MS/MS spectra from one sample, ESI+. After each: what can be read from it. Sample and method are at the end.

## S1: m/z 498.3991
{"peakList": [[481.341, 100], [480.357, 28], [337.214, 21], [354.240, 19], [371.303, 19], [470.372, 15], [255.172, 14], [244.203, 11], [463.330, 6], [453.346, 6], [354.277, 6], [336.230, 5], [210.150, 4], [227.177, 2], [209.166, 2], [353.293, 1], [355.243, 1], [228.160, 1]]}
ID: Not annotated. tR 2358 s.

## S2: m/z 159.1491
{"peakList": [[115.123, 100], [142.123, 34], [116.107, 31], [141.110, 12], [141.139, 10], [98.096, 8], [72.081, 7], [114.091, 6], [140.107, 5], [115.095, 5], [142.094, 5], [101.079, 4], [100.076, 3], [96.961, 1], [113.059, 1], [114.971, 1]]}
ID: Ion C8H19N2O+, likely [M+H]+ of C8H18N2O; structure open. tR 2359 s.
Peak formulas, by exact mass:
142.123 C8H16NO+ loss of NH3
141.139 C8H17N2+ loss of H2O
116.107 C6H14NO+ loss of C2H5N
115.123 C6H15N2+ loss of C2H4O
114.091 C6H12NO+ loss of C2H7N
98.096 C6H12N+ loss of C2H7NO
72.081 C4H10N+ loss of C4H9NO

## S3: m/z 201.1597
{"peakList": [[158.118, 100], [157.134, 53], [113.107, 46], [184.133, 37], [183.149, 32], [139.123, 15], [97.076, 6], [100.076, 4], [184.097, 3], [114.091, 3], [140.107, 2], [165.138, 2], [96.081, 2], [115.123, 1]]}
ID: Ion C10H21N2O2+, likely [M+H]+ of C10H20N2O2; structure open. tR 2367 s.
Peak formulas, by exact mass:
184.133 C10H18NO2+ loss of NH3
183.149 C10H19N2O+ loss of H2O
158.118 C8H16NO2+ loss of C2H5N
157.134 C8H17N2O+ loss of C2H4O
139.123 C8H15N2+ loss of C2H6O2
113.107 C6H13N2+ loss of C4H8O2
97.076 C5H9N2+

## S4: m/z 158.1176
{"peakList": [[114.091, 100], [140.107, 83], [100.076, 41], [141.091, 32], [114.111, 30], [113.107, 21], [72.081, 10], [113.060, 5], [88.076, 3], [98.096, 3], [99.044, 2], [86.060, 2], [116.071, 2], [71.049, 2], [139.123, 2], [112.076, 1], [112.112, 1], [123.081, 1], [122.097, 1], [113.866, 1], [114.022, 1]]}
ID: The ion is C8H16NO2+. tR 2368 s.
Peak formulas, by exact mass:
141.091 C8H13O2+ loss of NH3
140.107 C8H14NO+ loss of H2O
114.091 C6H12NO+ loss of C2H4O
113.060 C6H9O2+ loss of C2H7N
100.076 C5H10NO+ loss of C3H6O
72.081 C4H10N+ loss of C4H6O2

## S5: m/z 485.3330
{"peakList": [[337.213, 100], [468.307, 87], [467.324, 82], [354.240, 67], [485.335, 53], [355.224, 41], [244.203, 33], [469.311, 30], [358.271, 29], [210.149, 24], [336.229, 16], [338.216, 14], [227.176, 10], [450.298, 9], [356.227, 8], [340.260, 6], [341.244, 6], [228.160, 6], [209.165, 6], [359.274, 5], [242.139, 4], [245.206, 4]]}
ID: Ion C24H45N4O6+, likely [M+H]+ of C24H44N4O6; structure open. tR 2373 s.
Peak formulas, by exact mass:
485.335 C24H45N4O6+ (precursor)
468.307 C24H42N3O6+ loss of NH3
467.324 C24H43N4O5+ loss of H2O
450.298 C24H40N3O5+ loss of H2O + NH3
358.271 C18H36N3O4+
355.224 C18H31N2O5+
354.240 C18H32N3O4+
341.244 C18H33N2O4+
340.260 C18H34N3O3+
337.213 C18H29N2O4+
336.229 C18H30N3O3+
244.203 C12H26N3O2+
242.139 C12H20NO4+
228.160 C12H22NO3+
227.176 C12H23N2O2+
210.149 C12H20NO2+
209.165 C12H21N2O+

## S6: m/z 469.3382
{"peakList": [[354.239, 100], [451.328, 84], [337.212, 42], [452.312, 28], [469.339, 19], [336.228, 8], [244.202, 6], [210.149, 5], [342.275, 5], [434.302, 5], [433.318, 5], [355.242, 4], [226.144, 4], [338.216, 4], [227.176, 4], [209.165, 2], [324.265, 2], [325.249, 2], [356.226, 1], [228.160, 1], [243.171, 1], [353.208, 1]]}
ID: Ion C24H45N4O5+, likely [M+H]+ of C24H44N4O5; structure open. tR 2380 s.
Peak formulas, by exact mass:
469.339 C24H45N4O5+ (precursor)
452.312 C24H42N3O5+ loss of NH3
451.328 C24H43N4O4+ loss of H2O
434.302 C24H40N3O4+ loss of H2O + NH3
433.318 C24H41N4O3+ loss of 2 H2O
354.239 C18H32N3O4+
342.275 C18H36N3O3+
337.212 C18H29N2O4+
336.228 C18H30N3O3+
244.202 C12H26N3O2+
210.149 C12H20NO2+

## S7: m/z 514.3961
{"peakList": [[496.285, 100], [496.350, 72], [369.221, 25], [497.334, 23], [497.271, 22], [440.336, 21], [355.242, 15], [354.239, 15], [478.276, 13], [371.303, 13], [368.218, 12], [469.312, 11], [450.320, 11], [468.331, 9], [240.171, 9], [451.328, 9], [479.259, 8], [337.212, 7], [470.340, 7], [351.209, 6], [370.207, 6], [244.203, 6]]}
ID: Unassigned. tR 2383 s.

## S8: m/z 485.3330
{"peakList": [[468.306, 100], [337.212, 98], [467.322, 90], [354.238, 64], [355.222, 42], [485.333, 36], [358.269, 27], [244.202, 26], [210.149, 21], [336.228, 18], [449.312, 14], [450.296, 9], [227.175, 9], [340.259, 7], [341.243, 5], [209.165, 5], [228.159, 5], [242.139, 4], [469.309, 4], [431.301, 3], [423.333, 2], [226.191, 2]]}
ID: Ion C24H45N4O6+, likely [M+H]+ of C24H44N4O6; structure open. tR 2385 s.
Peak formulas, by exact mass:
485.333 C24H45N4O6+ (precursor)
468.306 C24H42N3O6+ loss of NH3
467.322 C24H43N4O5+ loss of H2O
450.296 C24H40N3O5+ loss of H2O + NH3
449.312 C24H41N4O4+ loss of 2 H2O
358.269 C18H36N3O4+
355.222 C18H31N2O5+
354.238 C18H32N3O4+
341.243 C18H33N2O4+
340.259 C18H34N3O3+
337.212 C18H29N2O4+
336.228 C18H30N3O3+
244.202 C12H26N3O2+
242.139 C12H20NO4+
228.159 C12H22NO3+
227.175 C12H23N2O2+
210.149 C12H20NO2+
209.165 C12H21N2O+

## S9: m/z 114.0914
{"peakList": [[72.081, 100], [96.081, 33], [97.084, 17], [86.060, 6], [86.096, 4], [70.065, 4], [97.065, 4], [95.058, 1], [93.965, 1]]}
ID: The ion is C6H12NO+. tR 2390 s.
Peak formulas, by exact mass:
96.081 C6H10N+ loss of H2O
86.096 C5H12N+ loss of CO
86.060 C4H8NO+ loss of C2H4
72.081 C4H10N+ loss of C2H2O

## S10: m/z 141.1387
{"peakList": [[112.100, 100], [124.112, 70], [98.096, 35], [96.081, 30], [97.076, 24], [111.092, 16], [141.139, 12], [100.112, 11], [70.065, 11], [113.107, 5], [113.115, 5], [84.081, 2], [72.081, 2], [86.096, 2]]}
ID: Ion C8H17N2+, likely [M+H]+ of C8H16N2; structure open. tR 2390 s.
Peak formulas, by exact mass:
141.139 C8H17N2+ (precursor)
124.112 C8H14N+ loss of NH3
113.107 C6H13N2+ loss of C2H4
111.092 C6H11N2+ loss of C2H6
100.112 C6H14N+ loss of C2H3N
98.096 C6H12N+ loss of C2H5N
97.076 C5H9N2+ loss of C3H8
96.081 C6H10N+ loss of C2H7N
70.065 C4H8N+ loss of C4H9N

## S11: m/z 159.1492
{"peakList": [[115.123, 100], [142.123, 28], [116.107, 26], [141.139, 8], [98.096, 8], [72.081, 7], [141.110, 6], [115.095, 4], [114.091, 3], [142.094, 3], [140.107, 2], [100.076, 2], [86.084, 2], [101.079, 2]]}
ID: Ion C8H19N2O+, likely [M+H]+ of C8H18N2O; structure open. tR 2392 s.
Peak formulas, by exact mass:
142.123 C8H16NO+ loss of NH3
141.139 C8H17N2+ loss of H2O
116.107 C6H14NO+ loss of C2H5N
115.123 C6H15N2+ loss of C2H4O
98.096 C6H12N+ loss of C2H7NO
72.081 C4H10N+ loss of C4H9NO

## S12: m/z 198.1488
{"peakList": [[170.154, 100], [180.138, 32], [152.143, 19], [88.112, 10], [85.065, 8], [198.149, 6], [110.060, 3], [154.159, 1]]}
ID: The ion is C11H20NO2+. tR 2396 s.
Peak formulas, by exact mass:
198.149 C11H20NO2+ (precursor)
180.138 C11H18NO+ loss of H2O
170.154 C10H20NO+ loss of CO
152.143 C10H18N+ loss of CH2O2
88.112 C5H14N+
85.065 C5H9O+

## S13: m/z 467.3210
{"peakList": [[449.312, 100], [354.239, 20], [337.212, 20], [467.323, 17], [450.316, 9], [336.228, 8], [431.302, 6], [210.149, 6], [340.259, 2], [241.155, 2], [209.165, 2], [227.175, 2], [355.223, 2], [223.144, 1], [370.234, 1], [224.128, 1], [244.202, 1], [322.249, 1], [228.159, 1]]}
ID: The ion is C24H43N4O5+. tR 2401 s.
Peak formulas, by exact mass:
467.323 C24H43N4O5+ (precursor)
449.312 C24H41N4O4+ loss of H2O
431.302 C24H39N4O3+ loss of 2 H2O
354.239 C18H32N3O4+
337.212 C18H29N2O4+
336.228 C18H30N3O3+
210.149 C12H20NO2+

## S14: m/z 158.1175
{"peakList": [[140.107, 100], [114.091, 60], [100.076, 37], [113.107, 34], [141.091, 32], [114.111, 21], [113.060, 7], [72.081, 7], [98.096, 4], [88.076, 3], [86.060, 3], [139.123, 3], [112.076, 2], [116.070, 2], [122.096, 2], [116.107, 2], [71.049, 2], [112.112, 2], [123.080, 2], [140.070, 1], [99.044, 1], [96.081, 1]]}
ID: The ion is C8H16NO2+. tR 2402 s.
Peak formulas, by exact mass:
141.091 C8H13O2+ loss of NH3
140.107 C8H14NO+ loss of H2O
114.091 C6H12NO+ loss of C2H4O
113.060 C6H9O2+ loss of C2H7N
100.076 C5H10NO+ loss of C3H6O
98.096 C6H12N+ loss of C2H4O2
72.081 C4H10N+ loss of C4H6O2

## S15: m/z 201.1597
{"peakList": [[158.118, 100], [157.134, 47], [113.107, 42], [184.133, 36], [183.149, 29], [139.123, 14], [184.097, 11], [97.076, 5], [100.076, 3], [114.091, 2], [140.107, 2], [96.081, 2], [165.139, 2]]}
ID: Ion C10H21N2O2+, likely [M+H]+ of C10H20N2O2; structure open. tR 2402 s.
Peak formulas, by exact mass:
184.133 C10H18NO2+ loss of NH3
183.149 C10H19N2O+ loss of H2O
158.118 C8H16NO2+ loss of C2H5N
157.134 C8H17N2O+ loss of C2H4O
139.123 C8H15N2+ loss of C2H6O2
113.107 C6H13N2+ loss of C4H8O2
97.076 C5H9N2+

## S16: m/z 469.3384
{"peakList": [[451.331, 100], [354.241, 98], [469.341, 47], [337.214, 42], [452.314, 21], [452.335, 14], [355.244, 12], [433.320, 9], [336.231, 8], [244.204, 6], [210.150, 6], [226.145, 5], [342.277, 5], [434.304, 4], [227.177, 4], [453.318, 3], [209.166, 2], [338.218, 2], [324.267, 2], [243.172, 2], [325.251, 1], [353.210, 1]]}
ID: Ion C24H45N4O5+, likely [M+H]+ of C24H44N4O5; structure open. tR 2413 s.
Peak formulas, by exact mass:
469.341 C24H45N4O5+ (precursor)
452.314 C24H42N3O5+ loss of NH3
451.331 C24H43N4O4+ loss of H2O
434.304 C24H40N3O4+ loss of H2O + NH3
226.145 C12H20NO3+
210.150 C12H20NO2+

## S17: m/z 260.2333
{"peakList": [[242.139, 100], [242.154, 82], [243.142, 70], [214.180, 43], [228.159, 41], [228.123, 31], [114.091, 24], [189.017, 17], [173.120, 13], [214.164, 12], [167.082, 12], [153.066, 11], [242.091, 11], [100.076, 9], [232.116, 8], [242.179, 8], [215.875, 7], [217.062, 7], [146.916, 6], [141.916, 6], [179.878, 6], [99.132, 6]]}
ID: Unknown. tR 2413 s.

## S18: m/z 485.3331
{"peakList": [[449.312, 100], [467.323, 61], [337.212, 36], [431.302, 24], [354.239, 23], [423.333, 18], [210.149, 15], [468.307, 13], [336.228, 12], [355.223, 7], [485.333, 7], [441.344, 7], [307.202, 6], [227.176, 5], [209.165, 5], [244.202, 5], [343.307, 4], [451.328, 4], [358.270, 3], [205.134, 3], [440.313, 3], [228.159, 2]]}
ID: Ion C24H45N4O6+, likely [M+H]+ of C24H44N4O6; structure open. tR 2418 s.
Peak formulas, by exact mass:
485.333 C24H45N4O6+ (precursor)
468.307 C24H42N3O6+ loss of NH3
467.323 C24H43N4O5+ loss of H2O
449.312 C24H41N4O4+ loss of 2 H2O
441.344 C23H45N4O4+ loss of CO2
431.302 C24H39N4O3+ loss of 3 H2O
423.333 C23H43N4O3+ loss of CH2O3
355.223 C18H31N2O5+
354.239 C18H32N3O4+
337.212 C18H29N2O4+
336.228 C18H30N3O3+
307.202 C17H27N2O3+
244.202 C12H26N3O2+
227.176 C12H23N2O2+
210.149 C12H20NO2+
209.165 C12H21N2O+

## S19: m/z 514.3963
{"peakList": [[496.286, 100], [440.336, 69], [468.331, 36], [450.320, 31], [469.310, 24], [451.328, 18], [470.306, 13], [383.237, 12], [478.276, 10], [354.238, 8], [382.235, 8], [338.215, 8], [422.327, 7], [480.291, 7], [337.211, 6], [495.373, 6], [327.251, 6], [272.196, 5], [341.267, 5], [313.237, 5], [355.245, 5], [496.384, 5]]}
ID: No confident match or formula. tR 2425 s.

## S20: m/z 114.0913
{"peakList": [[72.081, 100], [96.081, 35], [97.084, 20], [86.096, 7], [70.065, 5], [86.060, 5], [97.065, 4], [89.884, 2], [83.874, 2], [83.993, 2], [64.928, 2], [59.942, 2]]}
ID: The ion is C6H12NO+. tR 2427 s.
Peak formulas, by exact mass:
97.065 C6H9O+ loss of NH3
96.081 C6H10N+ loss of H2O
86.096 C5H12N+ loss of CO
86.060 C4H8NO+ loss of C2H4
72.081 C4H10N+ loss of C2H2O
70.065 C4H8N+ loss of C2H4O

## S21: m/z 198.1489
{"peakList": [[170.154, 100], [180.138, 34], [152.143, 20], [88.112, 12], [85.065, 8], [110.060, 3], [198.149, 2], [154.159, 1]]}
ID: The ion is C11H20NO2+. tR 2428 s.
Peak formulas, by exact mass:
198.149 C11H20NO2+ (precursor)
180.138 C11H18NO+ loss of H2O
170.154 C10H20NO+ loss of CO
152.143 C10H18N+ loss of CH2O2
88.112 C5H14N+
85.065 C5H9O+

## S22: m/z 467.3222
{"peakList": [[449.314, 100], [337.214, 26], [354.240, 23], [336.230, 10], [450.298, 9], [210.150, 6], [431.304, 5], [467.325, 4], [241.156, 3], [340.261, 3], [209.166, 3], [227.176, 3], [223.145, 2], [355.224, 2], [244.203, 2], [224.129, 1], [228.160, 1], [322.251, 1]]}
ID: The ion is C24H43N4O5+. tR 2431 s.
Peak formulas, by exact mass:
467.325 C24H43N4O5+ (precursor)
450.298 C24H40N3O5+ loss of NH3
449.314 C24H41N4O4+ loss of H2O
431.304 C24H39N4O3+ loss of 2 H2O
337.214 C18H29N2O4+
210.150 C12H20NO2+

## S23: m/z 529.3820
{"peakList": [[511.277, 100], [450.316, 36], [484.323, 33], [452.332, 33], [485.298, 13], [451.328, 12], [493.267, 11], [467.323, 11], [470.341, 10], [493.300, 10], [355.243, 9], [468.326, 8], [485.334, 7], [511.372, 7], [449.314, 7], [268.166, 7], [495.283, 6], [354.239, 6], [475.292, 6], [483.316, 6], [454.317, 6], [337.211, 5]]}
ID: Unknown. tR 2432 s.

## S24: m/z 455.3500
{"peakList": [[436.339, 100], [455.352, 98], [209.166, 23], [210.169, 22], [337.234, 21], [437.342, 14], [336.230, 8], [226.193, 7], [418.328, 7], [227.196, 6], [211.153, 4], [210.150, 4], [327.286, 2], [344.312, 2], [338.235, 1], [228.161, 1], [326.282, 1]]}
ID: Unassigned. tR 2441 s.

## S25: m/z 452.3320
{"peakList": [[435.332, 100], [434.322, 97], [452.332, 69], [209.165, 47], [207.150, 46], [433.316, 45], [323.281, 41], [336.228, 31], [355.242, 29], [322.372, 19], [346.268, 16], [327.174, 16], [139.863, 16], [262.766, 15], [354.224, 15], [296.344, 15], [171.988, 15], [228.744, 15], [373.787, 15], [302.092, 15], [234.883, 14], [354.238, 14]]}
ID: Unassigned. tR 2444 s.

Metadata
Source given for the study: environmental samples
MS platform: LTQ Orbitrap Velos Pro
Setting: West Elk stream
Health: hydraulic fracturing unimpacted
Time: day 0
Treatment: DBNPA biocide
Material: stream water
Microcosm type: abiotic
Data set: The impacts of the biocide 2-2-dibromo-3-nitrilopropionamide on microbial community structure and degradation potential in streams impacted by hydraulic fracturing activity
